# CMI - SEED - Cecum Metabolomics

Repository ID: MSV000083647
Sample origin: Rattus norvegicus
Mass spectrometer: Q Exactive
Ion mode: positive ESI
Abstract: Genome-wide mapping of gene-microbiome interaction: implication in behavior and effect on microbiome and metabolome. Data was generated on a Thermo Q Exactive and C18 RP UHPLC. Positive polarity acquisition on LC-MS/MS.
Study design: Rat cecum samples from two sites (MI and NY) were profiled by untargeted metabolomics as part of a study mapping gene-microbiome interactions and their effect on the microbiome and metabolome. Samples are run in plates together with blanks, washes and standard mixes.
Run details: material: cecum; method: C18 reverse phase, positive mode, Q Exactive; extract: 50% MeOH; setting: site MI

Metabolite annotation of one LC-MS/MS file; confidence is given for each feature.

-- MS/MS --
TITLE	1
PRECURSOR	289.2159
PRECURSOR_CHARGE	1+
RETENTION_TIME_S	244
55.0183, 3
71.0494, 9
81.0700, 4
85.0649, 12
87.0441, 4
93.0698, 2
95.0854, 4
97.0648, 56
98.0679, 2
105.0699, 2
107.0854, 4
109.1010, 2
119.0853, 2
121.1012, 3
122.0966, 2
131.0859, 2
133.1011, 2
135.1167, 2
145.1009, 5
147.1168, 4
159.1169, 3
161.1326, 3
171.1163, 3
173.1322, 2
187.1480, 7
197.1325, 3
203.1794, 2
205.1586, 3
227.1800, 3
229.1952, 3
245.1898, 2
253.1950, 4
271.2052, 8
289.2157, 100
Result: Ion formula C19H29O2+; adduct and structure open. (p = 1.00).
Peak assignments: 289.2157 precursor; 271.2052 C19H27O+ loss of H2O; 253.1950 C19H25+ loss of 2 H2O; 229.1952 C17H25+ loss of C2H4O2; 227.1800 C17H23+ loss of C2H6O2; 205.1586 C14H21O+ loss of C5H8O; 203.1794 C15H23+ loss of C4H6O2; 187.1480 C14H19+; 171.1163 C13H15+; 161.1326 C12H17+; 159.1169 C12H15+; 147.1168 C11H15+; 145.1009 C11H13+; 133.1011 C10H13+; 121.1012 C9H13+; 107.0854 C8H11+; 97.0648 C6H9O+; 95.0854 C7H11+; 87.0441 C4H7O2+; 85.0649 C5H9O+; 81.0700 C6H9+; 71.0494 C4H7O+; 55.0183 C3H3O+

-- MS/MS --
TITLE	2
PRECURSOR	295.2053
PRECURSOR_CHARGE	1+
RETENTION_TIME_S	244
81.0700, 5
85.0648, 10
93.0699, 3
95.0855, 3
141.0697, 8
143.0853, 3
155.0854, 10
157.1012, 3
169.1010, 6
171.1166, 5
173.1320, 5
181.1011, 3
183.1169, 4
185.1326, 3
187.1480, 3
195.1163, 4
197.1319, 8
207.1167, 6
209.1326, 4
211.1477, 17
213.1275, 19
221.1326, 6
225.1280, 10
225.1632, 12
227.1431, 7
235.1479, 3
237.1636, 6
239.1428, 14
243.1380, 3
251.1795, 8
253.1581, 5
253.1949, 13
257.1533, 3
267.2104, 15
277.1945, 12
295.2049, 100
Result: Ion formula C21H27O+; adduct and structure open. (p = 0.92).
Peak assignments: 295.2049 precursor; 277.1945 C21H25+ loss of H2O; 267.2104 C20H27+ loss of CO; 253.1949 C19H25+ loss of C2H2O; 253.1581 C18H21O+ loss of C3H6; 251.1795 C19H23+ loss of C2H4O; 239.1428 C17H19O+ loss of C4H8; 237.1636 C18H21+ loss of C3H6O; 235.1479 C18H19+ loss of C3H8O; 227.1431 C16H19O+ loss of C5H8; 225.1632 C17H21+ loss of C4H6O; 225.1280 C16H17O+ loss of C5H10; 221.1326 C17H17+ loss of C4H10O; 213.1275 C15H17O+ loss of C6H10; 211.1477 C16H19+ loss of C5H8O; 209.1326 C16H17+ loss of C5H10O; 207.1167 C16H15+ loss of C5H12O; 197.1319 C15H17+ loss of C6H10O; 195.1163 C15H15+; 187.1480 C14H19+; 185.1326 C14H17+; 183.1169 C14H15+; 181.1011 C14H13+; 173.1320 C13H17+; 171.1166 C13H15+; 169.1010 C13H13+; 157.1012 C12H13+; 155.0854 C12H11+; 143.0853 C11H11+; 141.0697 C11H9+; 95.0855 C7H11+; 93.0699 C7H9+; 85.0648 C5H9O+; 81.0700 C6H9+

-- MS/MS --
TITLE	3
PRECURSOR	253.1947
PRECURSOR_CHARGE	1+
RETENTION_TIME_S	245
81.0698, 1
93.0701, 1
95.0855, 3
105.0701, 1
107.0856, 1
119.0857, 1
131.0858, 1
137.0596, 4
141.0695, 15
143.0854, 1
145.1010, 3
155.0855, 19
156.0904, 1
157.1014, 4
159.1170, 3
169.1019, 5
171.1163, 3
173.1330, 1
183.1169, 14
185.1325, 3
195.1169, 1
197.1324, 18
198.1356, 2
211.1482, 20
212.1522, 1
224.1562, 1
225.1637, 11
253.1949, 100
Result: Ion formula C19H25+; adduct and structure open. (p = 1.00).
Peak assignments: 253.1949 precursor; 225.1637 C17H21+ loss of C2H4; 211.1482 C16H19+ loss of C3H6; 197.1324 C15H17+ loss of C4H8; 195.1169 C15H15+ loss of C4H10; 185.1325 C14H17+ loss of C5H8; 183.1169 C14H15+ loss of C5H10; 173.1330 C13H17+ loss of C6H8; 171.1163 C13H15+ loss of C6H10; 169.1019 C13H13+ loss of C6H12; 159.1170 C12H15+ loss of C7H10; 157.1014 C12H13+ loss of C7H12; 155.0855 C12H11+ loss of C7H14; 145.1010 C11H13+; 143.0854 C11H11+; 141.0695 C11H9+; 131.0858 C10H11+; 119.0857 C9H11+; 107.0856 C8H11+; 105.0701 C8H9+; 95.0855 C7H11+; 93.0701 C7H9+; 81.0698 C6H9+

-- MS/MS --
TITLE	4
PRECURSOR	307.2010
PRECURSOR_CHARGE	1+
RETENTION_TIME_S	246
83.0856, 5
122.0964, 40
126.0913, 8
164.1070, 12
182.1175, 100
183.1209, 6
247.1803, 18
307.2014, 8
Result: Best ion formula, uncertain: C17H27N2O3+. (p = 0.51).
Peak assignments: 307.2014 precursor; 247.1803 C15H23N2O+ loss of C2H4O2; 182.1175 C10H16NO2+; 164.1070 C10H14NO+; 126.0913 C7H12NO+; 122.0964 C8H12N+; 83.0856 C6H11+

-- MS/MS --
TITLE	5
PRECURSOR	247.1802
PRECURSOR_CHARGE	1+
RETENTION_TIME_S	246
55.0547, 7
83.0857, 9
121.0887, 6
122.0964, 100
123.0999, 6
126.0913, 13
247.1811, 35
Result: Ion formula C15H23N2O+; adduct and structure open. (p = 0.98).
Peak assignments: 247.1811 precursor; 126.0913 C7H12NO+; 122.0964 C8H12N+; 83.0857 C6H11+; 55.0547 C4H7+

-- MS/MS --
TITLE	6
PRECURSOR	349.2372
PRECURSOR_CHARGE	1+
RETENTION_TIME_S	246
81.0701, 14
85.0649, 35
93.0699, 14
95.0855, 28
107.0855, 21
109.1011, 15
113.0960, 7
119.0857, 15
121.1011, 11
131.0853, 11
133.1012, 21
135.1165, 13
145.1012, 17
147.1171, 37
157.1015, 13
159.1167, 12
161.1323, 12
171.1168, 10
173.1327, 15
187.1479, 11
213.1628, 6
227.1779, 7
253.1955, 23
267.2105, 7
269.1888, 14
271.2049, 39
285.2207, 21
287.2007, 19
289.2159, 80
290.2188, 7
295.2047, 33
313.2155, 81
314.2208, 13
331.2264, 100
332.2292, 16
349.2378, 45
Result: C21H33O4+; most likely C21H32O4 as [M+H]+. No structure assigned. Likely class: Steroids and steroid derivatives. (p = 0.94).
Possible structures for C21H32O4 [M+H]+ (probability): CC(=O)C1(O)CCC2C3CCC4CC(O)CCC4(C)C3C(=O)CC21C (0.35); CC(=O)C1CCC2C3CCC4CC(O)C(O)CC4(C)C3C(=O)CC12C (0.09); Alfadolone, CC12CC(=O)C3C(CCC4CC(O)CCC43C)C1CCC2C(=O)CO (0.08); CC(=O)C1CCC2C3CCC4CC(=O)C(O)(O)CC4(C)C3CCC12C (0.04); CC(=O)C1CCC2C3CCC4CC5(O)CCC4(C)C3(O5)C(O)CC12C (0.03); none of these (0.41)
Peak assignments: 349.2378 precursor; 331.2264 C21H31O3+ loss of H2O; 313.2155 C21H29O2+ loss of 2 H2O; 295.2047 C21H27O+ loss of 3 H2O; 289.2159 C19H29O2+ loss of C2H4O2; 287.2007 C19H27O2+ loss of C2H6O2; 285.2207 C20H29O+ loss of CH2O2 + H2O; 271.2049 C19H27O+ loss of C2H6O3; 269.1888 C19H25O+ loss of C2H8O3; 267.2105 C20H27+ loss of CH6O4; 253.1955 C19H25+ loss of C2H8O4; 213.1628 C16H21+; 187.1479 C14H19+; 173.1327 C13H17+; 171.1168 C13H15+; 161.1323 C12H17+; 159.1167 C12H15+; 157.1015 C12H13+; 147.1171 C11H15+; 145.1012 C11H13+; 135.1165 C10H15+; 133.1012 C10H13+; 131.0853 C10H11+; 121.1011 C9H13+; 119.0857 C9H11+; 113.0960 C7H13O+; 109.1011 C8H13+; 107.0855 C8H11+; 95.0855 C7H11+; 93.0699 C7H9+; 85.0649 C5H9O+; 81.0701 C6H9+

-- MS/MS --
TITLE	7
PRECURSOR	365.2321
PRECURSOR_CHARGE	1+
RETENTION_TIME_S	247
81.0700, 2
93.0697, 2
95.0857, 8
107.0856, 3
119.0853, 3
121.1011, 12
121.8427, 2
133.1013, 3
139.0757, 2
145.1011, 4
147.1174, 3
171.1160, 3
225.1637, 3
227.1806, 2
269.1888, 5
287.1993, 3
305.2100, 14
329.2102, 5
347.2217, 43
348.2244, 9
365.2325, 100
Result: Ion formula C21H33O5+; adduct and structure open. (p = 1.00).
Peak assignments: 365.2325 precursor; 347.2217 C21H31O4+ loss of H2O; 329.2102 C21H29O3+ loss of 2 H2O; 305.2100 C19H29O3+ loss of C2H4O2; 287.1993 C19H27O2+ loss of C2H6O3; 269.1888 C19H25O+ loss of C2H8O4; 171.1160 C13H15+; 147.1174 C11H15+; 145.1011 C11H13+; 139.0757 C8H11O2+; 133.1013 C10H13+; 121.1011 C9H13+; 119.0853 C9H11+; 107.0856 C8H11+; 95.0857 C7H11+; 93.0697 C7H9+; 81.0700 C6H9+

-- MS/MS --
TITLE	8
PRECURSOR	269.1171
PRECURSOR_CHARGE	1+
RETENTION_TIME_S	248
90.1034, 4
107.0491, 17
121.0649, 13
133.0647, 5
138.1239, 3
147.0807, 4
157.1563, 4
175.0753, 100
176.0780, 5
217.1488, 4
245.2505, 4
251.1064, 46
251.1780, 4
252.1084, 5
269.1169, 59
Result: Ion formula C17H17O3+; adduct and structure open. (p = 1.00).
Peak assignments: 269.1169 precursor; 251.1064 C17H15O2+ loss of H2O; 175.0753 C11H11O2+ loss of C6H6O; 147.0807 C10H11O+; 133.0647 C9H9O+; 121.0649 C8H9O+; 107.0491 C7H7O+

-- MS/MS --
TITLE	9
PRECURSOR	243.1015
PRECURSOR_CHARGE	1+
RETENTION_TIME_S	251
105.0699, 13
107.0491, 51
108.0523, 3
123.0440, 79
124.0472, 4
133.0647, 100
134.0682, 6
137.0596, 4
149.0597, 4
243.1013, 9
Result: Putatively Equol (C15H14O3, [M+H]+): Oc1ccc2c(c1)OCC(c1ccc(O)cc1)C2. (Isoflavonoids).
Peak assignments: 243.1013 precursor; 149.0597 C9H9O2+ (*C1COc2cc(O)ccc2C1); 137.0596 C8H9O2+; 133.0647 C9H9O+; 123.0440 C7H7O2+; 107.0491 C7H7O+ hydroxybenzyl; 105.0699 C8H9+

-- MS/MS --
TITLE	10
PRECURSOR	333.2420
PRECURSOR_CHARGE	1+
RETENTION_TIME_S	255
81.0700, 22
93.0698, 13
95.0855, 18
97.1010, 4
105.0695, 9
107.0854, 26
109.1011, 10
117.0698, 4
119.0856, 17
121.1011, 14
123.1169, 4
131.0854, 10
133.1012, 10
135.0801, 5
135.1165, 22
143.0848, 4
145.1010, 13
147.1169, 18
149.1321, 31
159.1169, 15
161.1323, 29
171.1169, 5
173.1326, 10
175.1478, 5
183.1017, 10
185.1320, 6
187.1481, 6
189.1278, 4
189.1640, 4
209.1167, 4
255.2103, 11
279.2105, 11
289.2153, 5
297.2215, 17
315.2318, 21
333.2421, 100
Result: C21H33O3+; most likely C21H32O3 as [M+H]+. No structure assigned. Likely class: Steroids and steroid derivatives. (p = 0.93).
Possible structures for C21H32O3 [M+H]+ (probability): CC12CCC(O)CC1CCC1C2CCC2(C)C(=CC=O)CCC12O (0.09); CC12CCC3C(CCC4CC(O)CCC43C)C1CC=C2C(=O)CO (in silico) (0.07); CC(=O)C1=CC(O)C2C3CCC4CC(O)CCC4(C)C3CCC12C (0.06); Alfaxalone, CC(=O)C1CCC2C3CCC4CC(O)CCC4(C)C3C(=O)CC12C (0.06); CC(=O)C12OC1CC1C3CCC4CC(O)CCC4(C)C3CCC12C (0.03); none of these (0.69)
Peak assignments: 333.2421 precursor; 315.2318 C21H31O2+ loss of H2O; 297.2215 C21H29O+ loss of 2 H2O; 289.2153 C19H29O2+ loss of C2H4O; 279.2105 C21H27+ loss of 3 H2O; 255.2103 C19H27+ loss of C2H6O3; 209.1167 C12H17O3+; 189.1640 C14H21+; 189.1278 C13H17O+; 187.1481 C14H19+; 185.1320 C14H17+; 183.1017 C10H15O3+; 175.1478 C13H19+; 173.1326 C13H17+; 171.1169 C13H15+; 161.1323 C12H17+; 159.1169 C12H15+; 149.1321 C11H17+; 147.1169 C11H15+; 145.1010 C11H13+; 143.0848 C11H11+; 135.1165 C10H15+; 135.0801 C9H11O+; 133.1012 C10H13+; 131.0854 C10H11+; 123.1169 C9H15+; 121.1011 C9H13+; 119.0856 C9H11+; 117.0698 C9H9+; 109.1011 C8H13+; 107.0854 C8H11+; 105.0695 C8H9+; 97.1010 C7H13+; 95.0855 C7H11+; 93.0698 C7H9+; 81.0700 C6H9+

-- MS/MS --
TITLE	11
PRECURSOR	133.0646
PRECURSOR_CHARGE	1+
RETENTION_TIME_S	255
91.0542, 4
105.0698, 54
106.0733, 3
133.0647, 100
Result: Ion formula C9H9O+; adduct and structure open. (p = 1.00).
Peak assignments: 133.0647 precursor; 105.0698 C8H9+ loss of CO; 91.0542 C7H7+ loss of C2H2O

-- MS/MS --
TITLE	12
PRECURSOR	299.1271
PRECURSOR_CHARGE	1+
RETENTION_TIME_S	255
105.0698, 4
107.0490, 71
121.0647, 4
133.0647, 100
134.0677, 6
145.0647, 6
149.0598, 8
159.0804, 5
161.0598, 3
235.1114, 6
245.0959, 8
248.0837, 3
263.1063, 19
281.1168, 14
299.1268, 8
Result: Neutral formula C18H18O4 ([M+H]+); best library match Enterolactone, SMILES O=C1OCC(Cc2cccc(O)c2)C1Cc1cccc(O)c1. Belongs to Lignans, neolignans and related compounds / Furanoid lignans.
Peak assignments: 299.1268 precursor; 281.1168 C18H17O3+ loss of H2O; 263.1063 C18H15O2+ loss of 2 H2O; 245.0959 C18H13O+ loss of 3 H2O; 235.1114 C17H15O+ loss of CH2O2 + H2O; 161.0598 C10H9O2+; 159.0804 C11H11O+; 149.0598 C9H9O2+; 145.0647 C10H9O+; 133.0647 C9H9O+; 121.0647 C8H9O+; 107.0490 C7H7O+ (*Cc1cccc(O)c1); 105.0698 C8H9+

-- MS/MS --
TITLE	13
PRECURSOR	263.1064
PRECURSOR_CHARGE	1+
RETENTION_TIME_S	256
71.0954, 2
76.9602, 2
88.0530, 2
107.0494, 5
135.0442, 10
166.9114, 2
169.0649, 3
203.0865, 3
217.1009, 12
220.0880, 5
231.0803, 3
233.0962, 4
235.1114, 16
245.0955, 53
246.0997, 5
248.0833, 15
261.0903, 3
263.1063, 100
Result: Ion formula C18H15O2+; adduct and structure open. (p = 1.00).
Peak assignments: 263.1063 precursor; 248.0833 C17H12O2+•; 245.0955 C18H13O+ loss of H2O; 235.1114 C17H15O+ loss of CO; 233.0962 C17H13O+ loss of CH2O; 231.0803 C17H11O+ loss of CH4O; 217.1009 C17H13+ loss of CH2O2; 169.0649 C12H9O+ loss of C6H6O; 135.0442 C8H7O2+; 107.0494 C7H7O+

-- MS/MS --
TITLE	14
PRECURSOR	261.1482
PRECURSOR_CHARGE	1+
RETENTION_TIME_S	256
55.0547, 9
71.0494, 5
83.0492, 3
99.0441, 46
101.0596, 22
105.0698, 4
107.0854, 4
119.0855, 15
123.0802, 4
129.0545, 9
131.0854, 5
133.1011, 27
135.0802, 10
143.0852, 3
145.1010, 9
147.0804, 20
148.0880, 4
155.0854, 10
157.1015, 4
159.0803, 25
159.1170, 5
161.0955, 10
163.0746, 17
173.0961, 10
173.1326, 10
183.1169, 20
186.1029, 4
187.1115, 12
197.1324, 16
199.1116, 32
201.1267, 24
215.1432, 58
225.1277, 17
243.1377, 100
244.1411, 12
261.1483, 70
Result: Ion formula C16H21O3+; adduct and structure open. (p = 1.00).
Peak assignments: 261.1483 precursor; 243.1377 C16H19O2+ loss of H2O; 225.1277 C16H17O+ loss of 2 H2O; 215.1432 C15H19O+ loss of CH2O2; 201.1267 C14H17O+ loss of C2H4O2; 199.1116 C14H15O+ loss of C2H6O2; 197.1324 C15H17+ loss of CH2O2 + H2O; 187.1115 C13H15O+ loss of C3H6O2; 183.1169 C14H15+ loss of C2H6O3; 173.1326 C13H17+ loss of C3H4O3; 173.0961 C12H13O+ loss of C4H8O2; 163.0746 C10H11O2+ loss of C6H10O; 161.0955 C11H13O+; 159.1170 C12H15+; 159.0803 C11H11O+; 155.0854 C12H11+; 147.0804 C10H11O+; 145.1010 C11H13+; 135.0802 C9H11O+; 133.1011 C10H13+; 131.0854 C10H11+; 129.0545 C6H9O3+; 119.0855 C9H11+; 107.0854 C8H11+; 105.0698 C8H9+; 101.0596 C5H9O2+; 99.0441 C5H7O2+; 71.0494 C4H7O+; 55.0547 C4H7+

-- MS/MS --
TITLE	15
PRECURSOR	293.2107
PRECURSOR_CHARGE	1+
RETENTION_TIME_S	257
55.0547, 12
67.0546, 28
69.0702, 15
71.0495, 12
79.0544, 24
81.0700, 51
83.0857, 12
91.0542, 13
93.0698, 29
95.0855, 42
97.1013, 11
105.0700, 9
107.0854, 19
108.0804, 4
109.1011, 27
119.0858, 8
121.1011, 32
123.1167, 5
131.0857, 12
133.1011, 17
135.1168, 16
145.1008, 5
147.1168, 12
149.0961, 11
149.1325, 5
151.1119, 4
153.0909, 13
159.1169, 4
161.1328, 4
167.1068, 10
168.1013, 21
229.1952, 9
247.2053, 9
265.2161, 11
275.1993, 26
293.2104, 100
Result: Ion formula C18H29O3+; adduct and structure open. Likely class: Fatty Acyls. (p = 1.00).
Peak assignments: 293.2104 precursor; 275.1993 C18H27O2+ loss of H2O; 265.2161 C17H29O2+ loss of CO; 247.2053 C17H27O+ loss of CH2O2; 229.1952 C17H25+ loss of CH2O2 + H2O; 167.1068 C10H15O2+; 161.1328 C12H17+; 159.1169 C12H15+; 153.0909 C9H13O2+; 151.1119 C10H15O+; 149.1325 C11H17+; 149.0961 C10H13O+; 147.1168 C11H15+; 145.1008 C11H13+; 135.1168 C10H15+; 133.1011 C10H13+; 131.0857 C10H11+; 123.1167 C9H15+; 121.1011 C9H13+; 119.0858 C9H11+; 109.1011 C8H13+; 107.0854 C8H11+; 105.0700 C8H9+; 97.1013 C7H13+; 95.0855 C7H11+; 93.0698 C7H9+; 91.0542 C7H7+; 83.0857 C6H11+; 81.0700 C6H9+; 79.0544 C6H7+; 71.0495 C4H7O+; 69.0702 C5H9+; 67.0546 C5H7+; 55.0547 C4H7+

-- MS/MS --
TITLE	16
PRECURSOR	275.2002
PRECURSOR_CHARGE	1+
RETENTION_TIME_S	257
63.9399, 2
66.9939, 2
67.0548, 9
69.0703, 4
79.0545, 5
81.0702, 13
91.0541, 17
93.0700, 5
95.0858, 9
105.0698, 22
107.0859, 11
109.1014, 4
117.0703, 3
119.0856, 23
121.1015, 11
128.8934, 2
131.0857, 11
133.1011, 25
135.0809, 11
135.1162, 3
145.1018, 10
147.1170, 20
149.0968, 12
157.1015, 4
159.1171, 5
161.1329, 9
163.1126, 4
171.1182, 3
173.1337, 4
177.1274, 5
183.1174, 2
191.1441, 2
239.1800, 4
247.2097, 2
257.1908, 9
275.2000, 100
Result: Ion formula C18H27O2+; adduct and structure open. Likely class: Fatty Acyls. (p = 1.00).
Peak assignments: 275.2000 precursor; 257.1908 C18H25O+ loss of H2O; 239.1800 C18H23+ loss of 2 H2O; 177.1274 C12H17O+ loss of C6H10O; 163.1126 C11H15O+; 161.1329 C12H17+; 159.1171 C12H15+; 157.1015 C12H13+; 149.0968 C10H13O+; 147.1170 C11H15+; 145.1018 C11H13+; 135.1162 C10H15+; 135.0809 C9H11O+; 133.1011 C10H13+; 131.0857 C10H11+; 121.1015 C9H13+; 119.0856 C9H11+; 117.0703 C9H9+; 109.1014 C8H13+; 107.0859 C8H11+; 105.0698 C8H9+; 95.0858 C7H11+; 93.0700 C7H9+; 91.0541 C7H7+; 81.0702 C6H9+; 79.0545 C6H7+; 69.0703 C5H9+; 67.0548 C5H7+

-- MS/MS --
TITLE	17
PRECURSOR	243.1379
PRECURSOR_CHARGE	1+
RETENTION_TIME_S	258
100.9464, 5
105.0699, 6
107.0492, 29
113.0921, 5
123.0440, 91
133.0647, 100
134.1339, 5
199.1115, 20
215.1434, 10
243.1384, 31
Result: Ion formula C16H19O2+; adduct and structure open. (p = 1.00).
Peak assignments: 243.1384 precursor; 215.1434 C15H19O+ loss of CO; 199.1115 C14H15O+ loss of C2H4O; 133.0647 C9H9O+; 123.0440 C7H7O2+; 107.0492 C7H7O+; 105.0699 C8H9+

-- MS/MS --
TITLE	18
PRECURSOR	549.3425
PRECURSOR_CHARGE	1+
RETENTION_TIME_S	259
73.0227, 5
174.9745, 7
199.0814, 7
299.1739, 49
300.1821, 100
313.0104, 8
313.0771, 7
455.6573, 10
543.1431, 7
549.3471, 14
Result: Unknown.
